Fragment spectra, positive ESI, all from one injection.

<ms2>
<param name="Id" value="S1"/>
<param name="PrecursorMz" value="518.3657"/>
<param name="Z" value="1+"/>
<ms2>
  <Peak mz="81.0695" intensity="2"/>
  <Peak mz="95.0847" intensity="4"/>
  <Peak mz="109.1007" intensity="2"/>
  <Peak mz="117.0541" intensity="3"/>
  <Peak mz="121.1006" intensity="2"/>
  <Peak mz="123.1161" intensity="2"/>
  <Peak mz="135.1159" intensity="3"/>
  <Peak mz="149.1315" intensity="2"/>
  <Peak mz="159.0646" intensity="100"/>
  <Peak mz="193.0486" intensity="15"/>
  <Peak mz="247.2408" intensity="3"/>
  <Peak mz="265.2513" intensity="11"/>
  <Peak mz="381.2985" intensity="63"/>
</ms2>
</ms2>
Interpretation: C27H52NO8+; most likely C27H48O8 as [M+NH4]+. No structure assigned. tR 21.2 min.
Chance of each structure for C27H48O8 [M+NH4]+: 0.45 2,3-diacetyloxypropyl 12-acetyloxyoctadecanoate, CCCCCCC(CCCCCCCCCCC(=O)OCC(COC(C)=O)OC(C)=O)OC(C)=O; 0.07 1,3-diacetyloxypropan-2-yl 12-acetyloxyoctadecanoate, CCCCCCC(CCCCCCCCCCC(=O)OC(COC(C)=O)COC(C)=O)OC(C)=O; 0.06 CCCCCCCC(CCCCCCCCCC(=O)OCC(COC(C)=O)OC(C)=O)OC(C)=O; 0.04 2,3-diacetyloxypropyl 9-acetyloxyoctadecanoate, CCCCCCCCCC(CCCCCCCC(=O)OCC(COC(C)=O)OC(C)=O)OC(C)=O; 0.03 1,3-diacetyloxypropan-2-yl 10-acetyloxyoctadecanoate, CCCCCCCCC(CCCCCCCCC(=O)OC(COC(C)=O)COC(C)=O)OC(C)=O; 0.35 not listed
Peak assignments: 159.0646 C7H11O4+; 193.0486 C10H9O4+; 265.2513 C18H33O+; 381.2985 C23H41O4+ loss of C4H11NO4

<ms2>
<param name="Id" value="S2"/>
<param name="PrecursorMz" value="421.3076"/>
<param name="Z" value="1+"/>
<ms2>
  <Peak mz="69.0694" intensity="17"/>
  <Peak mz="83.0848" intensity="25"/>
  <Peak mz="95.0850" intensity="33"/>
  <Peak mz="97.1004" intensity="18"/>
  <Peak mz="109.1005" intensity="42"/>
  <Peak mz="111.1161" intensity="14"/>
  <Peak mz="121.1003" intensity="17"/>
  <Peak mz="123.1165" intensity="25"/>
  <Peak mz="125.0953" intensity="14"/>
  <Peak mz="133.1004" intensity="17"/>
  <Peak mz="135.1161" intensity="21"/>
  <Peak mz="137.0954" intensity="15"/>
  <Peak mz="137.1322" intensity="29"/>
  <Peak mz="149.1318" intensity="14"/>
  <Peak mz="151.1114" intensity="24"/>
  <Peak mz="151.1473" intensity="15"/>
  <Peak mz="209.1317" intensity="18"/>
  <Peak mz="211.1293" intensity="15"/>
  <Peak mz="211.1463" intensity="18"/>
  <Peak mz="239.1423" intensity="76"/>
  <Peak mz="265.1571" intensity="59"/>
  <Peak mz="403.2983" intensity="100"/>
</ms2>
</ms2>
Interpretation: Composition C29H41O2+; not identified further. tR 21.2 min.
Peak assignments: 69.0694 C5H9+; 83.0848 C6H11+; 95.0850 C7H11+; 97.1004 C7H13+; 109.1005 C8H13+; 111.1161 C8H15+; 121.1003 C9H13+; 123.1165 C9H15+; 125.0953 C8H13O+; 133.1004 C10H13+; 135.1161 C10H15+; 137.0954 C9H13O+; 137.1322 C10H17+; 149.1318 C11H17+; 151.1114 C10H15O+; 151.1473 C11H19+; 209.1317 C16H17+; 239.1423 C17H19O+ loss of C12H22O; 265.1571 C19H21O+ loss of C10H20O; 403.2983 C29H39O+ loss of H2O

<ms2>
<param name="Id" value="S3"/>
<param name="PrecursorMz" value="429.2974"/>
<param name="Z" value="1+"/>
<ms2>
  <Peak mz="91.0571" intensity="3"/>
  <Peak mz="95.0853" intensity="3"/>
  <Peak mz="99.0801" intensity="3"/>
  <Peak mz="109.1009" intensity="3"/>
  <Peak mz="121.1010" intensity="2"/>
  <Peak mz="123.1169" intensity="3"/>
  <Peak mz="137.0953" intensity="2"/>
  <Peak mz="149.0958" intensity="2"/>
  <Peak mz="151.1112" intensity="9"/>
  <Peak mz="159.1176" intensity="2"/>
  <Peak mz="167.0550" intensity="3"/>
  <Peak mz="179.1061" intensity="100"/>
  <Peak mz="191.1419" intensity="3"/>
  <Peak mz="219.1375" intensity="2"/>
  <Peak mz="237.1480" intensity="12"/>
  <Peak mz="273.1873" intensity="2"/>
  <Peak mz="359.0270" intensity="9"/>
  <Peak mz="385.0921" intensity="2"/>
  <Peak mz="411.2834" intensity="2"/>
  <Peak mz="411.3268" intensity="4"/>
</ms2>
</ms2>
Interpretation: Best ion formula, uncertain: C27H41O4+. tR 21.2 min.
Peak assignments: 151.1112 C10H15O+; 179.1061 C11H15O2+; 237.1480 C14H21O3+ loss of C13H20O

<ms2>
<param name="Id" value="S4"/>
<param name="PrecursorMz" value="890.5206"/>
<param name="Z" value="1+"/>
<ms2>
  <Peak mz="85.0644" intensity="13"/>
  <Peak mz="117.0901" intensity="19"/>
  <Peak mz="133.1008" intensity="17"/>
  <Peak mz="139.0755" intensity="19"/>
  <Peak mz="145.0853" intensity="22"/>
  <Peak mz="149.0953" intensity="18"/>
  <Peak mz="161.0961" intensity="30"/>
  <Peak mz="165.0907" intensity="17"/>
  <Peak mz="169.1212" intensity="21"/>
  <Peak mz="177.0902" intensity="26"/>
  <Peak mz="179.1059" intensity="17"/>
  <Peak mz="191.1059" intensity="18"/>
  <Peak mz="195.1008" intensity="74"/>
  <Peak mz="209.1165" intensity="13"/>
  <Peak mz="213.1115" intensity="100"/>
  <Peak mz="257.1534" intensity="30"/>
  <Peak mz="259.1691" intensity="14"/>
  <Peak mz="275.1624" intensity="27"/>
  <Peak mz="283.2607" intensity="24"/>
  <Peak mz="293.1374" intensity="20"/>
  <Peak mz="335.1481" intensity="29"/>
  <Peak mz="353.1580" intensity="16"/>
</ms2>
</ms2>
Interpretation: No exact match. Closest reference: pectenotoxin 2, CC1=CC(C)CC2(C)CCC(O2)C23CCC(C)(CC(O2)C2OC(C)(CC2=O)C(O)C2CCC4(CCCC(O4)C(C)C(=O)OC4CC(C5(O)OCCC(C)C5O)OC4C=C1)O2)O3 ([M+NH4]+ 876.5104), shifted by +14.0157 (+CH2). That gives C48H72O14 ([M+NH4]+). The link is tentative. tR 20.7 min.
Peak assignments: 85.0644 C5H9O+; 133.1008 C10H13+; 139.0755 C8H11O2+; 149.0953 C10H13O+; 161.0961 C11H13O+; 165.0907 C10H13O2+; 169.1212 C10H17O2+; 177.0902 C11H13O2+; 179.1059 C11H15O2+; 191.1059 C12H15O2+; 195.1008 C11H15O3+; 209.1165 C12H17O3+; 213.1115 C11H17O4+; 257.1534 C17H21O2+; 259.1691 C17H23O2+; 275.1624 C17H23O3+; 293.1374 C16H21O5+; 335.1481 C18H23O6+; 353.1580 C18H25O7+

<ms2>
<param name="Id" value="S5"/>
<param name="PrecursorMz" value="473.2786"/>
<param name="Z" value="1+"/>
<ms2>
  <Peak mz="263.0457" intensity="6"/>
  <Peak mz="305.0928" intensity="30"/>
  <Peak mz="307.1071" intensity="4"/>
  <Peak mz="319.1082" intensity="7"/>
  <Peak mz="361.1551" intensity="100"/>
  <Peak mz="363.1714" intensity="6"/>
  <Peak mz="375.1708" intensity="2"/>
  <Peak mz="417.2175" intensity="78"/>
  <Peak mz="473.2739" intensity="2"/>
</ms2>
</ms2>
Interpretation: C28H42O4P+; most likely C28H41O4P as [M+H]+. No structure assigned. Likely class: Organic phosphoric acids and derivatives. tR 21.3 min.
Chance of each structure for C28H41O4P [M+H]+: 0.49 CC(C)(C)c1cc2c(c(C(C)(C)C)c1)OP(=O)(O)Oc1c-2cc(C(C)(C)C)cc1C(C)(C)C; 0.03 CCCc1cc2c(c(C(C)(C)C)c1)OP(=O)(O)Oc1c(cc(CCC)cc1C(C)(C)C)CC2; 0.48 not listed
Peak assignments: 263.0457 C13H12O4P+; 305.0928 C16H18O4P+ loss of C12H24; 319.1082 C17H20O4P+ loss of C11H22; 361.1551 C20H26O4P+ loss of C8H16; 363.1714 C20H28O4P+ loss of C8H14; 417.2175 C24H34O4P+ loss of C4H8

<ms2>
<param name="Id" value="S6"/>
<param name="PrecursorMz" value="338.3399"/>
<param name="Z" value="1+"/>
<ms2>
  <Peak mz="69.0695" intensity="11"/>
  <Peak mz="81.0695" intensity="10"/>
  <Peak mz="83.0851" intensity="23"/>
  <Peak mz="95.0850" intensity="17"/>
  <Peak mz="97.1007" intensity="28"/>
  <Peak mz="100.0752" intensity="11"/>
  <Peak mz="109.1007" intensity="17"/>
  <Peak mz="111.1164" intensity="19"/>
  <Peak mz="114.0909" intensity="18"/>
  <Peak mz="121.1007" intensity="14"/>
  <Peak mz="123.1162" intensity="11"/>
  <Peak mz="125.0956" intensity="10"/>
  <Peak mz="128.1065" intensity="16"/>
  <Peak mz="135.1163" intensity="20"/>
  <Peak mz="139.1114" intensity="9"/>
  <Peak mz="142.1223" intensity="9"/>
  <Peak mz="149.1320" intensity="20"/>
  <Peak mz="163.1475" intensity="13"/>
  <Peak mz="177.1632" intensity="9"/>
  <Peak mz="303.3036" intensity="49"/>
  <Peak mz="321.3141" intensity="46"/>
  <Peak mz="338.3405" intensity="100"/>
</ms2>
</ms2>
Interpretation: C22H44NO+; most likely C22H43NO as [M+H]+. No structure assigned. Likely class: Fatty Acyls. tR 20.9 min.
Peak assignments: 69.0695 C5H9+; 81.0695 C6H9+; 83.0851 C6H11+; 95.0850 C7H11+; 97.1007 C7H13+; 100.0752 C5H10NO+; 109.1007 C8H13+; 111.1164 C8H15+; 114.0909 C6H12NO+; 121.1007 C9H13+; 123.1162 C9H15+; 125.0956 C8H13O+; 128.1065 C7H14NO+; 135.1163 C10H15+; 139.1114 C9H15O+ loss of C13H29N; 142.1223 C8H16NO+ loss of C14H28; 149.1320 C11H17+ loss of C11H27NO; 163.1475 C12H19+ loss of C10H25NO; 177.1632 C13H21+ loss of C9H23NO; 303.3036 C22H39+ loss of H2O + NH3; 321.3141 C22H41O+ loss of NH3; 338.3405 C22H44NO+ precursor

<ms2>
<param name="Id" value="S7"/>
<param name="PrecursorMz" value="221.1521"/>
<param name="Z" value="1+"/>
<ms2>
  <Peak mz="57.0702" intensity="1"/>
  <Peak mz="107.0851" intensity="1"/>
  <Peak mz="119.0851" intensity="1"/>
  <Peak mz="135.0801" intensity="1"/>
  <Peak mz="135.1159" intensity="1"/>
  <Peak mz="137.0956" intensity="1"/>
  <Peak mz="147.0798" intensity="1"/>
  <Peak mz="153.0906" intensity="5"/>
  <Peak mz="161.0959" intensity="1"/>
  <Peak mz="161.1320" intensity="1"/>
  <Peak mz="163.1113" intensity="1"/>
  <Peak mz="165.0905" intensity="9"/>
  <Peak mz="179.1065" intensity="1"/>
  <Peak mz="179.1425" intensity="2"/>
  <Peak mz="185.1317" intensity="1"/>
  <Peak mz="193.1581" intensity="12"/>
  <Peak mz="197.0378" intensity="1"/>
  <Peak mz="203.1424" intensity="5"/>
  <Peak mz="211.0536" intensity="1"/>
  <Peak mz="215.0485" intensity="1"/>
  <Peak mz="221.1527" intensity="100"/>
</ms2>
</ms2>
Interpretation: Composition C14H21O2+; not identified further. tR 21.0 min.
Peak assignments: 57.0702 C4H9+ loss of C10H12O2; 107.0851 C8H11+ loss of C6H10O2; 119.0851 C9H11+ loss of C5H10O2; 135.0801 C9H11O+ loss of C5H10O; 135.1159 C10H15+ loss of C4H6O2; 137.0956 C9H13O+ loss of C5H8O; 147.0798 C10H11O+ loss of C4H10O; 153.0906 C9H13O2+ loss of C5H8; 161.0959 C11H13O+ loss of C3H8O; 161.1320 C12H17+ loss of C2H4O2; 163.1113 C11H15O+ loss of C3H6O; 165.0905 C10H13O2+ loss of C4H8; 179.1065 C11H15O2+ loss of C3H6; 179.1425 C12H19O+ loss of C2H2O; 185.1317 C14H17+ loss of 2 H2O; 193.1581 C13H21O+ loss of CO; 203.1424 C14H19O+ loss of H2O; 221.1527 C14H21O2+ precursor

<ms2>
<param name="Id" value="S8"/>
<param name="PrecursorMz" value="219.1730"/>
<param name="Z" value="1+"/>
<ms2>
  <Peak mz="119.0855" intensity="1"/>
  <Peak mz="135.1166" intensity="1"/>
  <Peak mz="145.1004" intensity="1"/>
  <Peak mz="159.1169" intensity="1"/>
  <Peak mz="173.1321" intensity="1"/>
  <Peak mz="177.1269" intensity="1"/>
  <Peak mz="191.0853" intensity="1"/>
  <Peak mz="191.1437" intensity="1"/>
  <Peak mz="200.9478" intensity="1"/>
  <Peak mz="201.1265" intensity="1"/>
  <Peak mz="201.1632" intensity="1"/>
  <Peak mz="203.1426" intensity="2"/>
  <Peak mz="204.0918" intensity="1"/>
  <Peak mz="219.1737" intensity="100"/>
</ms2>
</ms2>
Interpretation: Composition C15H23O+; not identified further. tR 21.1 min.
Peak assignments: 119.0855 C9H11+ loss of C6H12O; 135.1166 C10H15+ loss of C5H8O; 145.1004 C11H13+ loss of C4H10O; 159.1169 C12H15+ loss of C3H8O; 173.1321 C13H17+ loss of C2H6O; 177.1269 C12H17O+ loss of C3H6; 201.1632 C15H21+ loss of H2O; 203.1426 C14H19O+ loss of CH4; 219.1737 C15H23O+ precursor

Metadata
Source given for the study: environmental samples
Acquired on: LTQ Orbitrap Elite
This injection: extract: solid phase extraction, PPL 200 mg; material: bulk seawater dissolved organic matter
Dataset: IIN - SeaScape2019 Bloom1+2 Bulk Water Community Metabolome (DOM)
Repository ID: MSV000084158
